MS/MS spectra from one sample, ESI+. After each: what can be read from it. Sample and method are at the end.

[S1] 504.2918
HIGH [>30%]: 86.0965 [C5H12N+]; 116.0707 [C5H10NO2+]; 120.0809 [C8H10N+]; 128.1072 [C7H14NO+]; 241.1911 [C13H25N2O2+]
MID [10-30%]: 70.0654 [C4H8N+]; 212.1278 [C11H18NO3+]; 230.1389 [C11H20NO4+]; 269.1858 [C14H25N2O3+]
LOW [<10%]: 72.0811 [C4H10N+]; 84.0809 [C5H10N+]; 159.0916 [C10H11N2+]; 197.1287 [C10H17N2O2+]; 199.1811 [C11H23N2O+]; 242.1948; 248.1489 [C11H22NO5+]; 270.1894; 277.1904 [C16H25N2O2+]
Call: Ion C23H42N3O9+, likely [M+H]+ of C23H41N3O9; structure open. Class: Carboxylic acids and derivatives. tR 184 s.

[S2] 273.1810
HIGH [>30%]: 86.0965 [C5H12N+]; 132.1022 [C6H14NO2+]
MID [10-30%]: 84.0808 [C5H10N+]; 85.0285 [C4H5O2+]
LOW [<10%]: 87.0999; 90.9767; 91.8883; 114.0915 [C6H12NO+]; 210.1862
Call: Ion C13H25N2O4+, likely [M+H]+ of C13H24N2O4; structure open. tR 187 s.

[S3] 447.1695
HIGH [>30%]: 86.0965 [C5H12N+]; 120.0808 [C8H10N+]; 188.0709 [C11H10NO2+]
MID [10-30%]: 146.0601 [C9H8NO+]; 159.0916 [C10H11N2+]; 166.0863 [C9H12NO2+]; 167.0816 [C8H11N2O2+]; 189.0741; 205.0974 [C11H13N2O2+]; 245.0921
LOW [<10%]: 56.0499 [C3H6N+]; 70.0654 [C4H8N+]; 72.0810 [C4H10N+]; 116.0708 [C5H10NO2+]; 130.0657 [C9H8N+]; 187.0868 [C11H11N2O+]; 203.0823 [C11H11N2O2+]; 234.1269
Call: Ion C21H27N4O5S+, likely [M+H]+ of C21H26N4O5S; structure open. Class: Carboxylic acids and derivatives. tR 187 s.
Possible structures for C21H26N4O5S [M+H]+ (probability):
CSCCC(NC(=O)C1CCC(=O)N1)C(=O)NC(Cc1c[nH]c2ccccc12)C(=O)O (in silico) (0.22)
other (0.78)

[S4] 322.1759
HIGH [>30%]: 86.0965 [C5H12N+]; 120.0809 [C8H10N+]; 129.1023 [C6H13N2O+]
MID [10-30%]: 163.0865 [C9H11N2O+]; 166.0865 [C9H12NO2+]; 279.1701 [C15H23N2O3+ (HNCO lost)]
LOW [<10%]: 79.9949; 121.0843; 132.1022 [C6H14NO2+]; 157.0974 [C7H13N2O2+]; 162.0914 [C10H12NO+]; 174.1139; 180.0016; 191.0817 [C10H11N2O2+]
Call: Ion C16H24N3O4+, likely [M+H]+ of C16H23N3O4; structure open. tR 195 s.
Possible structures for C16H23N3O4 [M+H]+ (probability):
CC(C)CC(NC(N)=O)C(=O)NC(Cc1ccccc1)C(=O)O (in silico) (0.07)
CCC(C)C(NC(N)=O)C(=O)NC(Cc1ccccc1)C(=O)O (in silico) (0.04)
other (0.89)

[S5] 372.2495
HIGH [>30%]: 84.0808 [C5H10N+]; 86.0965 [C5H12N+]; 129.1023 [C6H13N2O+]
MID [10-30%]: 90.9766; 132.1022 [C6H14NO2+]; 241.1546 [C12H21N2O3+]; 259.1649 [C12H23N2O4+]; 372.2489 [C18H34N3O5+ (precursor)]
LOW [<10%]: 70.0654 [C4H8N+]; 130.1060; 170.0603 [C11H8NO+]; 195.1497 [C11H19N2O+]; 359.3753
Call: Ion C18H34N3O5+, likely [M+H]+ of C18H33N3O5; structure open. Class: Carboxylic acids and derivatives. tR 197 s.

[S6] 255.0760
HIGH [>30%]: 227.0813 [C13H11N2O2+ (CO lost)]; 255.0762 [C14H11N2O3+ (precursor)]
MID [10-30%]: 228.0851
LOW [<10%]: 80.9480; 89.0596; 181.0764 [C12H9N2+ (C2H2O3 lost)]; 186.9123
Call: Ion C14H11N2O3+, likely [M+H]+ of C14H10N2O3; structure open. tR 232 s.
Possible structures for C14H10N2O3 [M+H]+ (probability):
9H-Pyrido(3,4-b)indole-3-carboxylic acid, 1-acetyl-, CC(=O)c1nc(C(=O)O)cc2c1[nH]c1ccccc12 (0.29)
5-methyl-4-oxo-1H-1,10-phenanthroline-2-carboxylic acid, Cc1cc2cccnc2c2[nH]c(C(=O)O)cc(=O)c12 (0.04)
other (0.67)

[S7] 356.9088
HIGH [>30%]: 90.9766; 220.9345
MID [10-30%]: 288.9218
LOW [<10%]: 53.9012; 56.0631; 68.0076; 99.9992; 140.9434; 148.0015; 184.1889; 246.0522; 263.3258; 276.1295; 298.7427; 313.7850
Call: Unassigned. tR 243 s.

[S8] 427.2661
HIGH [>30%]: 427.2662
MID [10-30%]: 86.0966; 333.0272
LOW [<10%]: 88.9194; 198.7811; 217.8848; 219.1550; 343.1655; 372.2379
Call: Unknown. tR 249 s.

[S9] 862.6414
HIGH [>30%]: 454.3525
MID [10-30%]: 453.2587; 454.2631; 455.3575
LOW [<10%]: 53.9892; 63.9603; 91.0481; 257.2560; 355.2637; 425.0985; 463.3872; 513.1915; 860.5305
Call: Unknown. tR 256 s.

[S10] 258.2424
HIGH [>30%]: 228.2325 [C14H30NO+ (CH2O lost)]; 240.2317 [C15H30NO+ (H2O lost)]; 258.2428 [C15H32NO2+ (precursor)]
MID [10-30%]: 56.0500 [C3H6N+]; 60.0449 [C2H6NO+]; 91.8891; 95.0854 [C7H11+]; 212.2375 [C14H30N+ (CH2O2 lost)]
LOW [<10%]: 55.9830; 67.0970; 81.0700 [C6H9+]; 97.1013 [C7H13+]; 192.1725; 198.8247; 205.8359; 233.9052; 236.1696
Call: The ion is C15H32NO2+. tR 260 s.

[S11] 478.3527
HIGH [>30%]: 86.0601 [C4H8NO+]; 104.0706 [C4H10NO2+]; 442.3328 [C28H44NO3+ (2 H2O lost)]
MID [10-30%]: 87.0440 [C4H7O2+]; 161.1322 [C12H17+]; 186.1131 [C9H16NO3+]; 321.2586; 431.5269; 443.3351
LOW [<10%]: 90.9769; 91.8893; 124.9376; 131.8350; 163.1116 [C11H15O+]; 188.7886; 339.2684; 380.0415; 395.0987
Call: The ion is C28H48NO5+. Class: Steroids and steroid derivatives. tR 265 s.
Possible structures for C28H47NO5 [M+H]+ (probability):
gamma-aminobutyroursodeoxycholic acid, CC(CCC(=O)NCCCC(=O)O)C1CCC2C3C(O)CC4CC(O)CCC4(C)C3CCC12C (0.21)
CC(CCC(=O)NCCCC(=O)O)C1CCC2C3CC(O)C4CC(O)CCC4(C)C3CCC12C (in silico) (0.06)
other (0.73)

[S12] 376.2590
HIGH [>30%]: 376.2593 [C21H34N3O3+ (precursor)]
MID [10-30%]: 57.0703 [C4H9+]; 293.1860 [C16H25N2O3+ (C5H9N lost)]; 302.1860 [C17H24N3O2+ (C4H10O lost)]
LOW [<10%]: 87.9665; 90.9766; 117.8370; 126.0549 [C6H8NO2+]; 150.9136; 179.0853 [C14H11+]; 209.1283 [C11H17N2O2+]; 218.1294 [C12H16N3O+]; 275.1753 [C16H23N2O2+]; 285.2906; 292.2014 [C16H26N3O2+ (C5H8O lost)]; 294.1884; 303.1902; 358.2495 [C21H32N3O2+ (H2O lost)]
Call: The ion is C21H34N3O3+. tR 278 s.

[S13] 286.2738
HIGH [>30%]: 256.2633 [C16H34NO+ (CH2O lost)]; 286.2739 [C17H36NO2+ (precursor)]
MID [10-30%]: 60.0448 [C2H6NO+]; 240.2684 [C16H34N+ (CH2O2 lost)]; 268.2633 [C17H34NO+ (H2O lost)]
LOW [<10%]: 56.0499 [C3H6N+]; 57.0703 [C4H9+]; 67.0545 [C5H7+]; 69.0702 [C5H9+]; 71.0858 [C5H11+]; 81.0700 [C6H9+]; 83.0856 [C6H11+]; 95.0855 [C7H11+]; 97.1012 [C7H13+]; 109.1012 [C8H13+]; 250.2531 [C17H32N+ (2 H2O lost)]; 257.2668; 269.2671
Call: The ion is C17H36NO2+. Class: Organooxygen compounds. tR 286 s.

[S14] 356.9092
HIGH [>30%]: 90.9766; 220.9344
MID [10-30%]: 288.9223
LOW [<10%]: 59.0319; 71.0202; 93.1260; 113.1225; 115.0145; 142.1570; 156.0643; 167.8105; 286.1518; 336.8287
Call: No confident match or formula. tR 288 s.

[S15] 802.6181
HIGH [>30%]: 357.2788 [C24H37O2+]
MID [10-30%]: 339.2682 [C24H35O+]; 358.2823
LOW [<10%]: 161.1325 [C12H17+]; 175.1485 [C13H19+]; 215.1796 [C16H23+]; 221.1537 [C14H21O2+]; 243.2106 [C18H27+]; 275.2006 [C18H27O2+]
Call: The ion is C48H84NO8+. Another ion of the same compound would help confirm this. tR 294 s.

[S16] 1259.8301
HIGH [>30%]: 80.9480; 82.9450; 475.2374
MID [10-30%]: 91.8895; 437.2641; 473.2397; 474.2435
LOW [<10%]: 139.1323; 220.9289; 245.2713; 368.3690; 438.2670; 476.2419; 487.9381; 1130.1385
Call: Not annotated. tR 296 s.

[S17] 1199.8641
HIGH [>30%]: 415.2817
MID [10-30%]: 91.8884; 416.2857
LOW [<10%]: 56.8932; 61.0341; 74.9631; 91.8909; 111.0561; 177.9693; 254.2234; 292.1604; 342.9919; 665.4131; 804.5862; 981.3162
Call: No annotation. tR 297 s.

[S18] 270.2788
HIGH [>30%]: 270.2790 [C17H36NO+ (precursor)]
MID [10-30%]: 81.0701 [C6H9+]; 95.0856 [C7H11+]; 252.2684 [C17H34N+ (H2O lost)]
LOW [<10%]: 57.0340 [C3H5O+]; 57.0704 [C4H9+]; 67.0545 [C5H7+]; 69.0701 [C5H9+]; 70.0655 [C4H8N+]; 71.0494 [C4H7O+]; 83.0856 [C6H11+]; 91.8898; 97.1012 [C7H13+]; 109.1013 [C8H13+]; 134.9253; 155.8813; 167.8878; 240.2452
Call: The ion is C17H36NO+. tR 298 s.

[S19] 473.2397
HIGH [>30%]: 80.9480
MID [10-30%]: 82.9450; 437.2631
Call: Unassigned. tR 298 s.

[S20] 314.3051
HIGH [>30%]: 284.2946 [C18H38NO+ (CH2O lost)]; 314.3052 [C19H40NO2+ (precursor)]
MID [10-30%]: 60.0448 [C2H6NO+]; 268.2997 [C18H38N+ (CH2O2 lost)]; 296.2947 [C19H38NO+ (H2O lost)]
LOW [<10%]: 56.0499 [C3H6N+]; 57.0703 [C4H9+]; 67.0546 [C5H7+]; 69.0701 [C5H9+]; 71.0858 [C5H11+]; 81.0700 [C6H9+]; 83.0856 [C6H11+]; 86.0601 [C4H8NO+]; 95.0855 [C7H11+]; 97.1012 [C7H13+]; 109.1012 [C8H13+]; 285.2982; 297.2981
Call: The ion is C19H40NO2+. tR 312 s.
Possible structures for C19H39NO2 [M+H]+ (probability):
2-amino-1-hydroxynonadecan-3-one, CCCCCCCCCCCCCCCCC(=O)C(N)CO (0.10)
other (0.90)

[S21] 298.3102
HIGH [>30%]: 298.3103 [C19H40NO+ (precursor)]
MID [10-30%]: 280.2996 [C19H38N+ (H2O lost)]
LOW [<10%]: 57.0339 [C3H5O+]; 57.0703 [C4H9+]; 67.0545 [C5H7+]; 69.0701 [C5H9+]; 70.0654 [C4H8N+]; 80.9480; 81.0701 [C6H9+]; 83.0856 [C6H11+]; 90.9767; 95.0854 [C7H11+]; 97.1011 [C7H13+]; 100.0757 [C5H10NO+]; 109.1012 [C8H13+]; 116.0529; 162.0498; 281.3031
Call: Ion C19H40NO+, likely [M+H]+ of C19H39NO; structure open. tR 324 s.

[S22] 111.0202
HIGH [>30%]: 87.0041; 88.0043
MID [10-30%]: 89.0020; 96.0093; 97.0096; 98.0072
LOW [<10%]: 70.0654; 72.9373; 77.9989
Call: Unknown. tR 328 s.

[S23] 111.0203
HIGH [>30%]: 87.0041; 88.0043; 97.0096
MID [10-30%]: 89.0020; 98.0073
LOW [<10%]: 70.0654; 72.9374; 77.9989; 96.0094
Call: No confident match or formula. tR 349 s.

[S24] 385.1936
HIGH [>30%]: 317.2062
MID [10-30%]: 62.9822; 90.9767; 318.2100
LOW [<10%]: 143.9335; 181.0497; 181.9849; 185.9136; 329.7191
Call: Unknown. tR 364 s.

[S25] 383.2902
HIGH [>30%]: 194.1180 [C11H16NO2+]; 212.1283 [C11H18NO3+]
MID [10-30%]: 121.1013 [C9H13+]; 149.0962 [C10H13O+]; 166.1226 [C10H16NO+]; 167.1067 [C10H15O2+]; 176.1072 [C11H14NO+]; 195.1214
LOW [<10%]: 57.0703 [C4H9+]; 71.0858; 134.0966 [C9H12N+]; 148.1123 [C10H14N+]; 213.1318; 324.2531 [C19H34NO3+ (C2H5NO lost)]
Call: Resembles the [M+NH4]+ spectrum of a known compound (CC(=O)OCCc1ccc(OCC(O)CNC(C)(C)C)cc1, m/z 327.2278); the precursor differs by +C4H8. Likely C21H35NO4, observed as [M+NH4]+. Treat the relationship as a lead only. tR 377 s.

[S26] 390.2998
HIGH [>30%]: 120.0809 [C8H10N+]; 149.0234; 166.0863 [C9H12NO2+]
MID [10-30%]: 71.0858
LOW [<10%]: 57.0703; 121.0843; 167.0340; 167.0897
Call: [M+H]+ of C24H39NO3. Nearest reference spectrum Phe-C15:0, C(CCCCCCCCCCCCC)C(=O)NC(Cc1ccccc1)C(=O)O; the fit is partial, so an isomer is as likely. The spectrum does not place double bonds or branches. tR 391 s.

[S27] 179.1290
HIGH [>30%]: 137.0825 [C6H9N4+ (C3H6 lost)]
MID [10-30%]: 95.0603 [C5H7N2+ (C4H8N2 lost)]
LOW [<10%]: 68.0497 [C4H6N+]; 96.0554 [C4H6N3+ (C5H9N lost)]; 97.0761 [C5H9N2+ (C4H6N2 lost)]; 110.0713 [C5H8N3+ (C4H7N lost)]; 116.9719; 120.0557 [C6H6N3+ (C3H9N lost)]; 136.0872 [C7H10N3+ (C2H5N lost)]; 138.0858; 138.1029 [C7H12N3+ (C2H3N lost)]; 139.0982 [C6H11N4+ (C3H4 lost)]; 161.0821; 179.1293 [C9H15N4+ (precursor)]
Call: The ion is C9H15N4+. tR 437 s.

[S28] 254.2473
HIGH [>30%]: 69.0702 [C5H9+]; 83.0855 [C6H11+]; 212.2373 [C14H30N+ (C2H2O lost)]; 254.2477 [C16H32NO+ (precursor)]
MID [10-30%]: 55.0547 [C4H7+]; 57.0704 [C4H9+]; 60.0448 [C2H6NO+]; 97.1012 [C7H13+]; 111.1170 [C8H15+]
LOW [<10%]: 87.0440; 89.0596; 121.1325; 125.1328 [C9H17+]; 133.0862; 137.9016; 148.0873; 213.2407; 214.1088
Call: The ion is C16H32NO+. tR 491 s.
Possible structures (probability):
N-[(Z)-tetradec-9-enyl]acetamide, CCCCC=CCCCCCCCCNC(C)=O as [M+H]+ (0.17)
N-(3-hydroxytetradecan-2-yl)acetamide, CCCCCCCCCCCC(O)C(C)NC(C)=O as [M+H-H2O]+ (0.11)
other (0.72)

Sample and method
Sample origin: Bacteroides vulgatus
Mass spectrometer: Q Exactive
Preparation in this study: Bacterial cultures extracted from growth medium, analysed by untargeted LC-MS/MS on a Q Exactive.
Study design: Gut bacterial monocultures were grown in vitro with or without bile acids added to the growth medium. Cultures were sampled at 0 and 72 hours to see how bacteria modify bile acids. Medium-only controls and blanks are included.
Sample metadata: material: bacterial culture; time: 72 h; treatment: bile acids added; strain: G000012825 | Phocaeicola vulgatus ATCC 8482
Data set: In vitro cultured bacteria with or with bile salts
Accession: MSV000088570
